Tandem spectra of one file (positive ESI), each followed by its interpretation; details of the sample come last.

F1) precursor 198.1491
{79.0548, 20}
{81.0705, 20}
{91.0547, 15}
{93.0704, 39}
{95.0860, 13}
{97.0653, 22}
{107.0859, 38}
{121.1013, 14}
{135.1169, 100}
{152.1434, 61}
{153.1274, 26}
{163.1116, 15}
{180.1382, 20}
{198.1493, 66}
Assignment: Ion formula C11H20NO2+; adduct and structure open. Estimated probability 1.00. RT = 5.8 min.
Peaks:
  79.0548 C6H7+
  81.0705 C6H9+
  91.0547 C7H7+
  93.0704 C7H9+
  95.0860 C7H11+
  97.0653 C6H9O+
  107.0859 C8H11+ (C3H9NO2 lost)
  121.1013 C9H13+ (C2H7NO2 lost)
  135.1169 C10H15+ (CH5NO2 lost)
  152.1434 C10H18N+ (CH2O2 lost)
  153.1274 C10H17O+ (CH3NO lost)
  163.1116 C11H15O+ (H2O + NH3 lost)
  180.1382 C11H18NO+ (H2O lost)
  198.1493 C11H20NO2+ precursor

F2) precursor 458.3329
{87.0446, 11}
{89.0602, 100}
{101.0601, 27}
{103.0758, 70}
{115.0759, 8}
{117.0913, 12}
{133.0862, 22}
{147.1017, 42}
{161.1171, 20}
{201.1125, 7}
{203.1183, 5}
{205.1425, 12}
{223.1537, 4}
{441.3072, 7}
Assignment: C21H48NO9+; most likely C21H44O9 as [M+NH4]+. No structure assigned. Likely class: Organooxygen compounds. Estimated probability 0.91. RT = 5.8 min.
Peaks:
  87.0446 C4H7O2+
  89.0602 C4H9O2+
  101.0601 C5H9O2+
  103.0758 C5H11O2+
  115.0759 C6H11O2+
  117.0913 C6H13O2+
  133.0862 C6H13O3+
  147.1017 C7H15O3+
  161.1171 C8H17O3+
  201.1125 C10H17O4+
  441.3072 C21H45O9+ (NH3 lost)

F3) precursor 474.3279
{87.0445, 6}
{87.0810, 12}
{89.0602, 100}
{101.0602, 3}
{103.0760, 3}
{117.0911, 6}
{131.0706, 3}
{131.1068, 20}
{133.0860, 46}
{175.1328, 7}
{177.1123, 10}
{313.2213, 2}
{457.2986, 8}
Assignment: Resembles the [M+NH4]+ spectrum of undecaethylene glycol (OCCOCCOCCOCCOCCOCCOCCOCCOCCOCCOCCO, m/z 520.3328); the precursor differs by -CH2O2. That gives C21H44O10 ([M+NH4]+). The scaffold is a hypothesis. RT = 5.8 min.
Peaks:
  87.0445 C4H7O2+
  87.0810 C5H11O+
  89.0602 C4H9O2+
  131.0706 C6H11O3+
  131.1068 C7H15O2+
  133.0860 C6H13O3+
  175.1328 C9H19O3+
  177.1123 C8H17O4+

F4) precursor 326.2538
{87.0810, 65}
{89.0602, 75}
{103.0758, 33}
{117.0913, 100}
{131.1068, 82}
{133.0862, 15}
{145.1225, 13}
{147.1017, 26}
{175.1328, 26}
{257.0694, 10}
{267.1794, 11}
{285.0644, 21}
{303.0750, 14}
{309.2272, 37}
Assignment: C15H36NO6+; most likely C15H32O6 as [M+NH4]+. No structure assigned. Likely class: Organooxygen compounds. Estimated probability 0.96. RT = 5.8 min.
Peaks:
  87.0810 C5H11O+
  89.0602 C4H9O2+
  103.0758 C5H11O2+
  117.0913 C6H13O2+
  131.1068 C7H15O2+
  133.0862 C6H13O3+
  145.1225 C8H17O2+
  147.1017 C7H15O3+
  175.1328 C9H19O3+
  309.2272 C15H33O6+ (NH3 lost)

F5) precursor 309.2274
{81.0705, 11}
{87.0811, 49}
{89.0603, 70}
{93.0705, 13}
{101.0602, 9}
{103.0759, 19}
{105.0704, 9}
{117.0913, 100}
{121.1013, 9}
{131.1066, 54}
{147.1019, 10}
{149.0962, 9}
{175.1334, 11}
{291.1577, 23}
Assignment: C15H33O6+; most likely C15H32O6 as [M+H]+. No structure assigned. Likely class: Organooxygen compounds. Estimated probability 0.98. RT = 5.8 min.
Peaks:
  81.0705 C6H9+
  87.0811 C5H11O+
  89.0603 C4H9O2+
  93.0705 C7H9+
  101.0602 C5H9O2+
  103.0759 C5H11O2+
  105.0704 C8H9+
  117.0913 C6H13O2+
  121.1013 C9H13+
  131.1066 C7H15O2+
  147.1019 C7H15O3+
  149.0962 C10H13O+
  175.1334 C9H19O3+

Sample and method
Source given for the study: environmental samples
Instrument: Q Exactive
Preparation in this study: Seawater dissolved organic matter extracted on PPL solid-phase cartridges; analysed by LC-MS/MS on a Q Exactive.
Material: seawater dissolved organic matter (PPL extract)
Setting: coastal survey (MBHUI)
Extract: PPL solid phase extraction
Dataset: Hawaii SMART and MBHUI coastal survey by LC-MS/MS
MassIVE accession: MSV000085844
